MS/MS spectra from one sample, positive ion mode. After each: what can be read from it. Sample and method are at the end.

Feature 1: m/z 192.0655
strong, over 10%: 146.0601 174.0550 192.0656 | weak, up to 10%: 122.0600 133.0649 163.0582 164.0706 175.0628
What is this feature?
The ion is C10H10NO3+. Retention 303 s.
Annotated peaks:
  146.0601 C9H8NO+ (CH2O2 lost)
  164.0706 C9H10NO2+ (CO lost)
  174.0550 C10H8NO2+ (H2O lost)
  192.0656 C10H10NO3+ precursor

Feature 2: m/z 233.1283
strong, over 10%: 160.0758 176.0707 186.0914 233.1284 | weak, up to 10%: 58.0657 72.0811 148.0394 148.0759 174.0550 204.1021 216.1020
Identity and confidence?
C13H17N2O2+; most likely C13H16N2O2 as [M+H]+. No structure assigned. Retention 304 s.
Annotated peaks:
  58.0657 C3H8N+ (C10H9NO2 lost)
  148.0759 C9H10NO+ (C4H7NO lost)
  160.0758 C10H10NO+ (C3H7NO lost)
  174.0550 C10H8NO2+ (C3H9N lost)
  176.0707 C10H10NO2+ (C3H7N lost)
  186.0914 C12H12NO+ (CH5NO lost)
  204.1021 C12H14NO2+ (CH3N lost)
  216.1020 C13H14NO2+ (NH3 lost)
  233.1284 C13H17N2O2+ precursor

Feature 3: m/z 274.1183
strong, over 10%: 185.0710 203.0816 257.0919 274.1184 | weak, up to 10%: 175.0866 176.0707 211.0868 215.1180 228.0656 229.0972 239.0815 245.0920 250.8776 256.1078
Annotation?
The ion is C14H16N3O3+. Retention 304 s.
Annotated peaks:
  176.0707 C10H10NO2+ (C4H6N2O lost)
  185.0710 C11H9N2O+ (C3H7NO2 lost)
  203.0816 C11H11N2O2+ (C3H5NO lost)
  215.1180 C13H15N2O+ (CHNO2 lost)
  229.0972 C13H13N2O2+ (CH3NO lost)
  239.0815 C14H11N2O2+ (H2O + NH3 lost)
  245.0920 C13H13N2O3+ (CH3N lost)
  257.0919 C14H13N2O3+ (NH3 lost)
  274.1184 C14H16N3O3+ precursor

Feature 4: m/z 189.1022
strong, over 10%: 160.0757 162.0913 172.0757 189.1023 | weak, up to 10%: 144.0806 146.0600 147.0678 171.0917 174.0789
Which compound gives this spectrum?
The ion is C11H13N2O+. Retention 306 s.
Annotated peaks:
  160.0757 C10H10NO+ (CH3N lost)
  162.0913 C10H12NO+ (HCN lost)
  171.0917 C11H11N2+ (H2O lost)
  172.0757 C11H10NO+ (NH3 lost)
  189.1023 C11H13N2O+ precursor

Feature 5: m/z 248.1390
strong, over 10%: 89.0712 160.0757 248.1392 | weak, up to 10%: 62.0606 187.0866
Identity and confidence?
C13H18N3O2+; most likely C13H17N3O2 as [M+H]+. No structure assigned. Retention 307 s.
Annotated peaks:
  62.0606 C2H8NO+ (C11H10N2O lost)
  89.0712 C3H9N2O+ (C10H9NO lost)
  160.0757 C10H10NO+ (C3H8N2O lost)
  187.0866 C11H11N2O+ (C2H7NO lost)
  248.1392 C13H18N3O2+ precursor

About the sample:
Organism: Caenorhabditis elegans
MS platform: Q Exactive HF
Strain: N2 (wild type)
Method: positive mode, MS2 top10
Material: worm body (endo-metabolome)
Genotype: wild type
Dataset: Serotonin biosynthesis and metabolism in C. elegans
MassIVE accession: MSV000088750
